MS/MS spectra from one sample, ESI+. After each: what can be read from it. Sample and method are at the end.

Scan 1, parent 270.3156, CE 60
VERY STRONG (> 60 %) | 270.3155 [C18H40N+ precursor]
MEDIUM (5–25 %) | 57.0708 [C4H9+] 102.1282 [C6H16N+] 186.2217 [C12H28N+]
WEAK (≤ 5 %) | 69.9602 85.1018 [C6H13+] 107.8553 113.1305 184.2049
Assignment: Composition C18H40N+; not identified further. Likely class: Organonitrogen compounds. Confidence 1.00. tR 12.6 min.

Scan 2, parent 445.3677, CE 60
VERY STRONG (> 60 %) | 165.0911 [C10H13O2+]
STRONG (25–60 %) | 55.0551 [C4H7+]
MEDIUM (5–25 %) | 67.0551 [C5H7+] 69.0707 [C5H9+] 79.0549 [C6H7+] 81.0707 [C6H9+] 83.0861 [C6H11+] 91.0548 [C7H7+] 93.0704 [C7H9+] 95.0859 [C7H11+] 105.0703 [C8H9+] 107.0858 [C8H11+] 109.1015 [C8H13+] 119.0861 [C9H11+] 122.0728 135.0807 [C9H11O+] 137.0964 [C9H13O+] 149.0964 [C10H13O+] 163.1120 [C11H15O+]
WEAK (≤ 5 %) | 57.0707 83.0499 95.0497 97.1020 107.9669 109.0655 121.0654 121.1013 129.0697 159.0804 173.0966 175.0755 175.1124 177.0912 191.1066 203.1068 205.1226
Assignment: Composition C29H49O3+; not identified further. Likely class: Prenol lipids. Confidence 1.00. tR 12.6 min.

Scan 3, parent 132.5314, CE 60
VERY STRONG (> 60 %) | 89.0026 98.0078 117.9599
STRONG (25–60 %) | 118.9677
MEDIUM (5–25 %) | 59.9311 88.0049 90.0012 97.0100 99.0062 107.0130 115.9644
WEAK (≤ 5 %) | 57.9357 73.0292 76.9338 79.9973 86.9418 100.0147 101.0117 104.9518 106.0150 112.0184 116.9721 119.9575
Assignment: Unassigned. tR 12.6 min.

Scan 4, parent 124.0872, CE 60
VERY STRONG (> 60 %) | 124.0872 [C6H10N3+ precursor]
MEDIUM (5–25 %) | 83.0611 [C4H7N2+]
WEAK (≤ 5 %) | 56.0504 [C3H6N+] 80.0505 [C5H6N+] 84.0448 107.0610 [C6H7N2+]
Assignment: Composition C6H10N3+; not identified further. Confidence 0.98. tR 12.6 min.

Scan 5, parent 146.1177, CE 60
VERY STRONG (> 60 %) | 73.0292 [C3H5O2+]
STRONG (25–60 %) | 64.9281 100.1126 [C6H14N+] 146.1177 [C7H16NO2+ precursor]
MEDIUM (5–25 %) | 72.0816 [C4H10N+] 74.0972 [C4H12N+] 123.9647
WEAK (≤ 5 %) | 58.0660 [C3H8N+] 62.9299 118.1229 121.9665
Assignment: Composition C7H16NO2+; not identified further. Confidence 1.00. tR 12.7 min.

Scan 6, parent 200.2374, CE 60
VERY STRONG (> 60 %) | 200.2375 [C13H30N+ precursor]
MEDIUM (5–25 %) | 57.0708 [C4H9+] 116.1436 [C7H18N+]
WEAK (≤ 5 %) | 85.1019 [C6H13+] 142.0833 147.0321
Assignment: Composition C13H30N+; not identified further. Likely class: Organonitrogen compounds. Confidence 0.99. tR 12.7 min.

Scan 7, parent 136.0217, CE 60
VERY STRONG (> 60 %) | 136.0218 [C7H6NS+ precursor]
MEDIUM (5–25 %) | 109.0112 [C6H5S+]
WEAK (≤ 5 %) | 53.0395 54.0344 65.0394 [C5H5+] 91.0550 95.0498 95.0610 96.0693 121.0891
Assignment: Composition C7H6NS+; not identified further. Likely class: Benzothiazoles. Confidence 1.00. tR 12.7 min.

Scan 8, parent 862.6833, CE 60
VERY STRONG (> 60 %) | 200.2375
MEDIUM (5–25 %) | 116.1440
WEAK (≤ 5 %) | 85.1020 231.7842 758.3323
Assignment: Not annotated. tR 12.7 min.

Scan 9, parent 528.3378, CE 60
VERY STRONG (> 60 %) | 59.0501 [C3H7O+] 73.0293 [C3H5O2+] 87.0447 [C4H7O2+]
MEDIUM (5–25 %) | 89.0602 [C4H9O2+] 107.9671 520.7773
WEAK (≤ 5 %) | 55.0551 68.0240 68.9656 221.9775 247.1721
Assignment: Likely formula C24H46O11 ([M+NH4]+, ion C24H50NO11+). Confidence 0.95. tR 12.8 min.

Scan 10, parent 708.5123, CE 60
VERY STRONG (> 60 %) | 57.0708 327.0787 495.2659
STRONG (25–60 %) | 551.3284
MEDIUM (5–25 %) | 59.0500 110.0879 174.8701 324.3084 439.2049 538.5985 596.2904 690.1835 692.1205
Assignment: No confident match or formula. tR 12.8 min.

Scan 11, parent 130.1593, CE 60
VERY STRONG (> 60 %) | 130.1593 [C8H20N+ precursor]
MEDIUM (5–25 %) | 57.0708 [C4H9+]
WEAK (≤ 5 %) | 85.1018 [C6H13+] 87.0047 96.0099 113.9640
Assignment: Composition C8H20N+; not identified further. Likely class: Organonitrogen compounds. Confidence 1.00. tR 12.8 min.

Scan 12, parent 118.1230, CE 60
VERY STRONG (> 60 %) | 118.1230 [C6H16NO+ precursor]
STRONG (25–60 %) | 72.0816 [C4H10N+] 100.1126 [C6H14N+]
MEDIUM (5–25 %) | 58.0661 [C3H8N+] 74.0973 [C4H12N+]
WEAK (≤ 5 %) | 70.0659 73.0293 86.0970 95.0497 101.1159
Assignment: N,N-Diethylethanolamine, CCN(CC)CCO; C6H15NO, [M+H]+. No standard was run. Likely class: Organonitrogen compounds. Confidence 0.96. tR 12.8 min.
Possible structures for C6H15NO [M+H]+ (probability): N,N-Diethylethanolamine, CCN(CC)CCO (0.96); not listed (0.04)

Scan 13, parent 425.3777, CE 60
VERY STRONG (> 60 %) | 81.0706 [C6H9+] 93.0706 [C7H9+] 95.0861 [C7H11+]
STRONG (25–60 %) | 55.0552 [C4H7+] 67.0551 [C5H7+] 69.0708 [C5H9+] 79.0550 [C6H7+] 91.0548 [C7H7+] 105.0706 [C8H9+] 107.0862 [C8H11+] 109.1016 [C8H13+] 119.0859 [C9H11+] 121.1017 [C9H13+]
MEDIUM (5–25 %) | 53.0395 [C4H5+] 57.0707 [C4H9+] 65.0395 [C5H5+] 83.0864 [C6H11+] 95.0495 [C6H7O+] 109.0652 [C7H9O+] 123.1173 [C9H15+] 131.0861 [C10H11+] 133.1012 [C10H13+] 135.1169 [C10H15+] 145.1011 [C11H13+] 147.1169 [C11H15+] 149.1329 [C11H17+] 159.1168 [C12H15+] 161.1318 173.1322 203.1789 425.3770 [C30H49O+ precursor]
WEAK (≤ 5 %) | 59.0501 [C3H7O+] 117.0705 [C9H9+] 143.0856 [C11H11+] 229.1932 332.0064
Assignment: Composition C30H49O+; not identified further. Confidence 1.00. tR 12.8 min.

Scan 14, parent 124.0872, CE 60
VERY STRONG (> 60 %) | 124.0872 [C6H10N3+ precursor]
MEDIUM (5–25 %) | 56.0504 [C3H6N+] 83.0610 [C4H7N2+]
WEAK (≤ 5 %) | 53.9163 107.0609 [C6H7N2+]
Assignment: Composition C6H10N3+; not identified further. Confidence 0.97. tR 12.8 min.

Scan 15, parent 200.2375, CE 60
VERY STRONG (> 60 %) | 200.2375 [C13H30N+ precursor]
MEDIUM (5–25 %) | 57.0708 [C4H9+] 116.1437 [C7H18N+]
WEAK (≤ 5 %) | 84.8661 180.2131
Assignment: Composition C13H30N+; not identified further. Likely class: Organonitrogen compounds. Confidence 0.99. tR 12.9 min.

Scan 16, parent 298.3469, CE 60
VERY STRONG (> 60 %) | 298.3469 [C20H44N+ precursor]
STRONG (25–60 %) | 57.0708 [C4H9+]
MEDIUM (5–25 %) | 71.0864 [C5H11+] 186.2218 [C12H28N+]
WEAK (≤ 5 %) | 53.0029 85.1021 102.1282 [C6H16N+] 245.9446
Assignment: Composition C20H44N+; not identified further. Likely class: Organonitrogen compounds. Confidence 1.00. tR 12.9 min.

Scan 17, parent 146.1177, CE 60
VERY STRONG (> 60 %) | 64.9281 73.0292 [C3H5O2+]
STRONG (25–60 %) | 100.1127 [C6H14N+] 123.9647 146.1177 [C7H16NO2+ precursor]
MEDIUM (5–25 %) | 62.9300 72.0816 [C4H10N+] 74.0973 [C4H12N+]
WEAK (≤ 5 %) | 58.0661 74.0326 105.9542 118.1229 121.9664 122.9700 128.1437
Assignment: Composition C7H16NO2+; not identified further. Confidence 1.00. tR 12.9 min.

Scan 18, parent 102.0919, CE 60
VERY STRONG (> 60 %) | 102.0919 [C5H12NO+ precursor]
STRONG (25–60 %) | 58.0660 [C3H8N+]
MEDIUM (5–25 %) | 74.0972 [C4H12N+]
WEAK (≤ 5 %) | 56.0504 [C3H6N+] 60.0453 [C2H6NO+] 61.0405 61.0486 71.0737 72.0816 [C4H10N+] 74.0608 82.0658 84.0815
Assignment: Composition C5H12NO+; not identified further. Confidence 1.00. tR 12.9 min.

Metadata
Acquired on: Thermo Q Exactive Orbitrap
Run type: pooled QC
Sample: duration: 2 weeks; chromatography: Reversed phase; ACQUITY UPLC HSS T3 (100 x 2.1mm, 1.8um); material: Feces
Dataset: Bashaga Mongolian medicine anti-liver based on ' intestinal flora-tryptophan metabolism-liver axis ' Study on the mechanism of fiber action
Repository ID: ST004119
